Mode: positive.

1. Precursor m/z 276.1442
155.0702; 10000 "C8H11O3+ (C4H11NO3 lost)" / 259.1175; 4622 "C12H19O6+ (NH3 lost)" / 87.0441; 2438 "C4H7O2+ (C8H15NO4 lost)" / 173.0808; 2054 "C8H13O4+ (C4H9NO2 lost)" / 276.1438; 1401 "C12H22NO6+ precursor" / 241.1069; 1040 "C12H17O5+ (H2O + NH3 lost)" /
191.0914; 159
Ion formula C12H22NO6+; adduct and structure open. Estimated probability 1.00. Elutes at 414 s.

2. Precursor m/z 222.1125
194.1173; 10000 "C11H16NO2+ (CO lost)" / 162.0912; 9893 "C10H12NO+ (C2H4O2 lost)" / 190.0861; 6426 "C11H12NO2+ (CH4O lost)" / 134.0963; 2527 "C9H12N+ (C3H4O3 lost)" / 222.1120; 1964 "C12H16NO3+ precursor" / 93.0698; 568 "C7H9+ (C5H7NO3 lost)" /
91.0542; 455 "C7H7+ (C5H9NO3 lost)" / 164.0703; 446 "C9H10NO2+ (C3H6O lost)" / 135.1040; 269 / 120.0808; 240
Ion formula C12H16NO3+; adduct and structure open. Estimated probability 1.00. Elutes at 415 s.
Possible structures for C12H17NO4 [M+H-H2O]+ (probability): CCC1C(C(=O)O)=C(C)NC(C)=C1C(=O)OC (10%); something else (90%)

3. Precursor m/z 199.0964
184.0728; 10000 "C9H12O4+•" / 168.0779; 7651 "C9H12O3+•" / 199.0962; 5596 "C10H15O4+ precursor" / 169.0494; 2046 / 153.0545; 1510 / 125.0596; 1396 "C7H9O2+ (C3H6O2 lost)" /
169.0857; 500 "C9H13O3+ (CH2O lost)" / 141.0544; 439 / 139.0751; 359 "C8H11O2+ (C2H4O2 lost)" / 126.0674; 232
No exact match. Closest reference: 1,3,5-Trimethoxybenzene, COc1cc(OC)cc(OC)c1 ([M+H]+ 169.0859), shifted by +30.0106 (+CH2O). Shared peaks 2, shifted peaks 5. Ion C10H15O4+, neutral C10H14O4. The formula is firmer than the structure. Elutes at 413 s.

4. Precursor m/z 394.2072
101.0597; 10000 "C5H9O2+" / 83.0492; 7949 "C5H7O+" / 87.0441; 7793 "C4H7O2+" / 155.0702; 4246 "C8H11O3+" / 169.0859; 3921 "C9H13O3+" / 187.0964; 3721 "C9H15O4+" /
173.0808; 2334 "C8H13O4+" / 105.0546; 2329 "C4H9O3+" / 205.1069; 1833 "C9H17O5+ (C8H15NO4 lost)" / 273.1331; 1796 "C13H21O6+ (C4H11NO3 lost)"
Ion C17H32NO9+, likely [M+NH4]+ of C17H28O9; structure open. Likely class: Carboxylic acids and derivatives. Estimated probability 1.00. Elutes at 414 s.
Possible structures for C17H28O9 [M+NH4]+ (probability): CCC(O)CC(=O)OC(C)CC(=O)OC(C)CC(=O)OC(C)CC(=O)O (in silico) (9%); COC(=O)CC(C)OC(=O)CC(C)OC(=O)CC(C)OC(=O)CC(C)O (in silico) (3%); something else (88%)

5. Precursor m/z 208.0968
138.0912; 10000 "C8H12NO+ (C3H2O2 lost)" / 208.0967; 4463 "C11H14NO3+ precursor" / 117.0546; 4453 "C5H9O3+ (C6H5N lost)" / 162.0912; 2432 "C10H12NO+ (CH2O2 lost)" / 190.0860; 1576 "C11H12NO2+ (H2O lost)" / 103.0389; 782 "C4H7O3+ (C7H7N lost)" /
152.0360; 752 / 180.1017; 631 "C10H14NO2+ (CO lost)" / 135.0650; 453 / 151.0324; 429
Ion formula C11H14NO3+; adduct and structure open. Estimated probability 0.99. Elutes at 415 s.

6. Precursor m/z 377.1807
101.0597; 10000 "C5H9O2+" / 83.0493; 8975 "C5H7O+" / 87.0441; 8169 "C4H7O2+" / 144.0655; 3562 / 155.0702; 2773 "C8H11O3+" / 169.0861; 2563 "C9H13O3+" /
105.0546; 2286 "C4H9O3+" / 187.0965; 1989 "C9H15O4+ (C8H14O5 lost)" / 173.0809; 1412 "C8H13O4+" / 294.2064; 1256
Ion C17H29O9+, likely [M+H]+ of C17H28O9; structure open. Estimated probability 0.94. Elutes at 414 s.

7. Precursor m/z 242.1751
181.1222; 10000 "C11H17O2+ (C2H7NO lost)" / 111.0441; 4778 "C6H7O2+ (C7H17NO lost)" / 163.1117; 2263 "C11H15O+ (C2H9NO2 lost)" / 135.1167; 1559 "C10H15+ (C3H9NO3 lost)" / 210.1206; 1366 / 145.1011; 1210 "C11H13+ (C2H11NO3 lost)" /
107.0855; 1081 "C8H11+ (C5H13NO3 lost)" / 125.0597; 1035 "C7H9O2+ (C6H15NO lost)" / 150.0997; 940 / 95.0855; 775 "C7H11+ (C6H13NO3 lost)"
Ion formula C13H24NO3+; adduct and structure open. Estimated probability 1.00. Elutes at 416 s.

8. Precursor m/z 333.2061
333.2058; 10000 "C20H29O4+ precursor" / 107.0855; 7417 "C8H11+" / 315.1957; 4673 "C20H27O3+ (H2O lost)" / 187.1115; 4609 "C13H15O+ (C7H14O3 lost)" / 138.0912; 4141 / 233.1165; 3728 "C14H17O3+ (C6H12O lost)" /
269.1899; 3708 "C19H25O+ (CH2O2 + H2O lost)" / 109.1012; 3625 "C8H13+" / 315.1587; 3335 / 135.0804; 2737 "C9H11O+ (C11H18O3 lost)"
Ion formula C20H29O4+; adduct and structure open. Estimated probability 1.00. Elutes at 416 s.

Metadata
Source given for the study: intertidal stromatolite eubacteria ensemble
MS platform: Q Exactive
Site: S10
Method: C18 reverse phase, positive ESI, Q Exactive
Material: pool water (dissolved organic matter)
Setting: stromatolite barrage pool
Extract: methanol (100%)
Study: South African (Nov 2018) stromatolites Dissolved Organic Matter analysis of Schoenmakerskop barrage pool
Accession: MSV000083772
